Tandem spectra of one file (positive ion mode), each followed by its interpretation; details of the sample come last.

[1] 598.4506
89.060 100 C4H9O2+
87.045 54 C4H7O2+
85.102 45 C6H13+
133.086 42 C6H13O3+
117.091 22 C6H13O2+
103.039 19 C4H7O3+
355.069 17
177.112 16 C8H17O4+
301.273 13 C18H37O3+
285.009 12
97.102 11 C7H13+
91.058 11
257.247 10 C16H33O2+
111.117 9 C8H15+
213.221 7 C14H29O+
99.117 7 C7H15+
83.086 7 C6H11+
131.070 6 C6H11O3+
356.070 6
447.346 6
221.138 6 C10H21O5+
175.133 5 C9H19O3+
598.450 5 precursor
169.195 5 C12H25+
113.133 4 C8H17+
131.107 4 C7H15O2+
103.076 4 C5H11O2+
90.063 4
Annotation: Likely formula C30H60O10 ([M+NH4]+, ion C30H64NO10+). Estimated probability 0.94. RT 344 s.
Structure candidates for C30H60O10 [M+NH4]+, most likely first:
  CCCCCCCCCCCCOCCOCCOCCOCCOCCOCCOCCOCCOC(C)=O: 53%
  CCCCCCCCCCCCOC=COCCOCCOCCOCCOCCOCCOCCOCCO (in silico): 3%
  none of these: 44%

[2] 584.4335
89.060 100 C4H9O2+
133.086 42 C6H13O3+
85.102 30 C6H13+
177.112 16 C8H17O4+
117.091 11 C6H13O2+
257.247 10 C16H33O2+
584.436 9 precursor
97.102 7 C7H13+
87.045 7 C4H7O2+
371.227 6 C16H35O9+
205.107 5 C9H17O5+
99.117 5 C7H15+
90.063 5
111.117 5 C8H15+
539.414 5 C28H59O9+
301.274 4 C18H37O3+
113.133 4
221.138 3
83.086 3
169.195 3
134.089 3
117.055 3
131.070 3
161.117 2
213.221 2
258.251 2
86.105 2
567.450 2
Annotation: Likely formula C29H58O10 ([M+NH4]+, ion C29H62NO10+). Class: Carboxylic acids and derivatives. Estimated probability 0.95. RT 340 s.
Structure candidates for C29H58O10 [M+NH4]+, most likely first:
  CCCCCCCCCCCCOCCOCCOCCOCCOCCOCCOCCOCCOC=O (in silico): 12%
  CCCCCCCCCCCCOCCOCCOCCOCCOCCOCCOCCOCCC(=O)O: 3%
  none of these: 85%

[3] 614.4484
87.045 100 C4H7O2+
89.060 54 C4H9O2+
133.086 31 C6H13O3+
85.102 18 C6H13+
177.112 10 C8H17O4+
117.091 8 C6H13O2+
173.154 6 C10H21O2+
614.445 5 precursor
131.070 5 C6H11O3+
88.048 5
103.039 4 C4H7O3+
115.112 3
97.102 3
219.122 3
83.086 3
229.216 3
597.460 3
99.117 3
227.128 2
227.200 2
90.063 2
221.138 2
109.101 2
Annotation: Likely formula C30H60O11 ([M+NH4]+, ion C30H64NO11+). Estimated probability 0.99. RT 328 s.
Structure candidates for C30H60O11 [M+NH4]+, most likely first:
  CCCCCCCCCCOCCOCCOCCOCCOCCOCCOCCOCCOCCOC(C)=O: 49%
  none of these: 51%

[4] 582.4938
89.060 100
85.102 25 C6H13+
131.107 24 C7H15O2+
257.247 17 C16H33O2+
315.289 13 C19H39O3+
87.045 9 C4H7O2+
117.091 7 C6H13O2+
285.278 6 C18H37O2+
97.102 6 C7H13+
90.063 4
111.117 4 C8H15+
177.112 4
99.117 4
133.086 4
83.086 4
258.251 3
147.102 3
316.293 3
129.091 3
175.133 2
457.348 2
113.133 2
132.110 2
87.081 2
Annotation: Likely formula C31H64O8 ([M+NH4]+, ion C31H68NO8+). Class: Organooxygen compounds. Estimated probability 0.95. RT 361 s.

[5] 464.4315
85.102 100 C6H13+
117.091 36 C6H13O2+
89.060 18
313.310 17
255.268 17 C17H35O+
447.413 15
99.117 14 C7H15+
197.226 10 C14H29+
97.102 10 C7H13+
113.133 9 C8H17+
133.086 8
447.352 8
83.086 7 C6H11+
127.148 7 C9H19+
448.416 7
111.117 6 C8H15+
86.105 6
314.313 5
87.045 5 C4H7O2+
175.133 5 C9H19O3+
141.164 5 C10H21+
125.133 4 C9H17+
256.272 4
195.123 3
101.097 3
118.096 3
193.143 3
448.356 2
Annotation: Likely formula C26H54O5 ([M+NH4]+, ion C26H58NO5+). Estimated probability 0.96. RT 380 s.
Structure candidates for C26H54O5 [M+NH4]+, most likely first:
  CCCCCCCCCCCCCCOCC(C)OCC(C)OCC(C)OCC(C)O (in silico): 19%
  none of these: 81%

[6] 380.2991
89.060 100 C4H9O2+
133.086 43 C6H13O3+
195.122 36 C8H19O5+
363.310 30
85.102 19 C6H13+
177.112 10 C8H17O4+
364.313 9
107.071 6 C4H11O3+
151.096 6 C6H15O4+
335.279 5 C18H39O5+
90.063 5
196.126 4
134.089 4
257.247 3
97.102 3
99.117 2
Annotation: Likely formula C19H38O6 ([M+NH4]+, ion C19H42NO6+). Estimated probability 0.95. RT 332 s.
Structure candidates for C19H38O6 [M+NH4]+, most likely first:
  CCCCCCCCCCOCCOCCOCCOCCOC=O (in silico): 18%
  none of these: 82%

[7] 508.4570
89.060 100
85.102 75 C6H13+
133.086 58
299.294 55
103.076 40 C5H11O2+
87.081 34 C5H11O+
428.342 33
97.102 30 C7H13+
83.086 22 C6H11+
111.117 22 C8H15+
493.410 20
117.091 18 C6H13O2+
177.112 18
87.045 17
357.337 16
283.175 15
300.298 14
125.133 12 C9H17+
99.117 12 C7H15+
447.346 9
427.341 9
383.313 8
241.253 8 C16H33O+
491.439 7
113.134 6
175.136 6
429.352 6
197.229 5
Annotation: Likely formula C28H58O6 ([M+NH4]+, ion C28H62NO6+). Estimated probability 0.93. RT 376 s.
Structure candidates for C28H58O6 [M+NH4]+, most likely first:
  CCCCCCCCCCCCCCCCOCC(C)OCC(C)OCCOCCOCCO (in silico): 4%
  2-[2-[2-[2-(2-octadecoxyethoxy)ethoxy]ethoxy]ethoxy]ethanol, CCCCCCCCCCCCCCCCCCOCCOCCOCCOCCOCCO: 4%
  CCCCCCCCCCCCCCCOCC(C)OCC(C)OCC(C)OCCOCCO: 4%
  none of these: 88%

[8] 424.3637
89.060 100
133.086 74
407.337 46 C22H47O6+
239.149 34 C10H23O6+
177.112 22
408.339 17
85.103 17
257.252 10
134.091 8
180.993 7
107.071 5 C4H11O3+
97.102 4
111.118 4
151.098 3
99.118 3
240.154 3
90.064 3
213.224 3
101.061 2
117.092 2
87.045 2
83.086 2
130.088 2
Annotation: [M+NH4]+ of C22H46O6: Laureth-5, CCCCCCCCCCCCOCCOCCOCCOCCOCCO, or an isomer much like it. Estimated probability 0.93. RT 438 s.
Structure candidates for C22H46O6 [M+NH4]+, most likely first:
  Laureth-5, CCCCCCCCCCCCOCCOCCOCCOCCOCCO: 40%
  none of these: 60%

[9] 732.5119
89.060 100 C4H9O2+
133.086 44 C6H13O3+
85.102 37 C6H13+
732.511 18 precursor
177.112 17 C8H17O4+
205.107 16 C9H17O5+
117.091 15 C6H13O2+
87.045 13 C4H7O2+
229.216 10 C14H29O2+
227.127 8 C12H19O4+
83.086 7 C6H11+
125.096 7 C8H13O+
117.055 7 C5H9O3+
97.102 6 C7H13+
147.047 5
273.242 5 C16H33O3+
189.112 5 C9H17O4+
141.164 5 C10H21+
185.190 5 C12H25O+
90.063 5
95.086 4 C7H11+
109.101 4 C8H13+
131.070 4
81.070 4
161.081 4
99.117 4
221.138 3
107.086 3
Annotation: Ion formula probably C35H74NO14+. Estimated probability 0.51. RT 323 s.
Structure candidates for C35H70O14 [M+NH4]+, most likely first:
  CCCCCCCCCCOCCOCCOCCOCCOCCOCCOCCOCCOCCOCCOCCOCCC(=O)O: 24%
  CCCCCCCCCCOCCOCCOCCOCCOCCOCCOCCOCCOCCOCCOCCOCC(=O)OC: 15%
  none of these: 61%

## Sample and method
Listed for the study as a whole: Homo sapiens, environmental samples
Mass spectrometer: Orbitrap (Q-Exactive)
Study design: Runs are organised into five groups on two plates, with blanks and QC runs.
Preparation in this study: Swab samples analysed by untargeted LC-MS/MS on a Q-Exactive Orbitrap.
Material: swab
